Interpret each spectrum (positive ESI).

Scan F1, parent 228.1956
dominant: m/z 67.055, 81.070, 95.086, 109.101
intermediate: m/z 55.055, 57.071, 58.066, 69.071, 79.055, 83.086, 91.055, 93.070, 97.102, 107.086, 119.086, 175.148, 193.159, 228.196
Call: Composition C13H26NO2+; not identified further. RT 164 s.
Fragment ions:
  55.055 C4H7+
  57.071 C4H9+
  67.055 C5H7+
  69.071 C5H9+
  79.055 C6H7+
  81.070 C6H9+
  83.086 C6H11+
  91.055 C7H7+
  93.070 C7H9+
  95.086 C7H11+
  97.102 C7H13+
  107.086 C8H11+
  109.101 C8H13+
  119.086 C9H11+
  175.148 C13H19+ (loss of 2 H2O + NH3)
  193.159 C13H21O+ (loss of H2O + NH3)
  228.196 C13H26NO2+ (precursor)

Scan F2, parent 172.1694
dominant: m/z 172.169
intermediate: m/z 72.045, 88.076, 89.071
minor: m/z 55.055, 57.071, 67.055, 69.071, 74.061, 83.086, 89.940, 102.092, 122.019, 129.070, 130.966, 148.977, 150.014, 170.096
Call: Ion C10H22NO+, likely [M+H]+ of C10H21NO; structure open. RT 162 s.
Fragment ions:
  55.055 C4H7+
  57.071 C4H9+
  67.055 C5H7+
  69.071 C5H9+
  72.045 C3H6NO+
  74.061 C3H8NO+ (loss of C7H14)
  83.086 C6H11+ (loss of C4H11NO)
  88.076 C4H10NO+ (loss of C6H12)
  102.092 C5H12NO+ (loss of C5H10)
  172.169 C10H22NO+ (precursor)
Possible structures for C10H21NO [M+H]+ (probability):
  Decanamide, CCCCCCCCCC(N)=O 0.13
  something else 0.87

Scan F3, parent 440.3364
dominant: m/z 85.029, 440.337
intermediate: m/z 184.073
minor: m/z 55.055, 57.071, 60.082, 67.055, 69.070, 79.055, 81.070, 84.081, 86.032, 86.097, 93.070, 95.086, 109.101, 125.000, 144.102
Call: Fragments are those of a acylcarnitine. Mass fits CAR 18:2;O, C25H45NO5, as [M+H]+. RT 165 s.
Fragment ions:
  55.055 C4H7+
  60.082 C3H10N+
  67.055 C5H7+
  69.070 C5H9+
  79.055 C6H7+
  81.070 C6H9+
  84.081 C5H10N+
  85.029 C4H5O2+
  86.097 C5H12N+
  93.070 C7H9+
  95.086 C7H11+
  144.102 C7H14NO2+
  184.073 C9H12O4+•
  440.337 C25H46NO5+ (precursor)

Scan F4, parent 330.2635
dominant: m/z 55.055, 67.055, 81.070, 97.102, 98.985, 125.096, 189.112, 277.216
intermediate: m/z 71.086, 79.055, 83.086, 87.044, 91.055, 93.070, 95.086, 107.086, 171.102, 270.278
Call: Composition C18H36NO4+; not identified further. RT 164 s.
Fragment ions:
  55.055 C4H7+
  67.055 C5H7+
  71.086 C5H11+
  79.055 C6H7+
  81.070 C6H9+
  83.086 C6H11+
  87.044 C4H7O2+
  91.055 C7H7+
  93.070 C7H9+
  95.086 C7H11+
  97.102 C7H13+
  107.086 C8H11+
  125.096 C8H13O+
  171.102 C9H15O3+
  189.112 C9H17O4+
  277.216 C18H29O2+ (loss of 2 H2O + NH3)

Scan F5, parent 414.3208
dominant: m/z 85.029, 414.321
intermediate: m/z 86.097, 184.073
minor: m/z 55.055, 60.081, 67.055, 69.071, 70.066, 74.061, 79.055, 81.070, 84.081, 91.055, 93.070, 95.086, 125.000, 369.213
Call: Lipid: CAR 16:1;O (C23H43NO5, [M+H]+). The places of the oxygens and of any double bond are not determined. RT 163 s.
Fragment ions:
  55.055 C4H7+
  60.081 C3H10N+
  67.055 C5H7+
  69.071 C5H9+
  70.066 C4H8N+
  74.061 C3H8NO+
  79.055 C6H7+
  81.070 C6H9+
  84.081 C5H10N+
  85.029 C4H5O2+
  86.097 C5H12N+
  91.055 C7H7+
  93.070 C7H9+
  95.086 C7H11+
  184.073 C9H12O4+•
  414.321 C23H44NO5+ (precursor)

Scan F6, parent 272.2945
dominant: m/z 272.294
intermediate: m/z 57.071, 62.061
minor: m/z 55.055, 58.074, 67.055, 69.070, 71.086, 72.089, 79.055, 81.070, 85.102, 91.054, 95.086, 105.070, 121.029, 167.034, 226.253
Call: Ion C17H38NO+, likely [M+H]+ of C17H37NO; structure open. RT 165 s.
Fragment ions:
  57.071 C4H9+
  62.061 C2H8NO+
  67.055 C5H7+
  69.070 C5H9+
  71.086 C5H11+
  81.070 C6H9+
  85.102 C6H13+
  226.253 C15H32N+ (loss of C2H6O)
  272.294 C17H38NO+ (precursor)

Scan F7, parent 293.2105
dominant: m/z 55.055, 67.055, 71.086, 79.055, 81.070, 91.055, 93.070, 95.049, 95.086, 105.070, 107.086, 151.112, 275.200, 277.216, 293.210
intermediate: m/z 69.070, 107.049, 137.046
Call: Composition C18H29O3+; not identified further. RT 163 s.
Fragment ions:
  55.055 C4H7+
  67.055 C5H7+
  69.070 C5H9+
  71.086 C5H11+
  79.055 C6H7+
  81.070 C6H9+
  91.055 C7H7+
  93.070 C7H9+
  95.049 C6H7O+
  95.086 C7H11+
  105.070 C8H9+
  107.049 C7H7O+
  107.086 C8H11+
  151.112 C10H15O+
  275.200 C18H27O2+ (loss of H2O)
  293.210 C18H29O3+ (precursor)

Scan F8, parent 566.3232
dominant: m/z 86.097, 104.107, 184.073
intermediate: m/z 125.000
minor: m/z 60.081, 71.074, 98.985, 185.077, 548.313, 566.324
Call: Composition C28H50NNaO7P+; not identified further. Class: Glycerophospholipids. RT 162 s.
Fragment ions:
  60.081 C3H10N+
  86.097 C5H12N+
  104.107 C5H14NO+
  566.324 C28H50NNaO7P+ (precursor)

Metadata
Species: Mus musculus
MS platform: Q Exactive
Study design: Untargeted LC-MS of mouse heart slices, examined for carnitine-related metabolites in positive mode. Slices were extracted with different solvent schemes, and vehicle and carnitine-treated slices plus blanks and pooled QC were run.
Latitude and longitude as deposited: 35.19 N, 97.44 W
Method: C8 column, positive mode, Q Exactive
Material: heart slices
Extract: methanol-water (1:1)
Dataset: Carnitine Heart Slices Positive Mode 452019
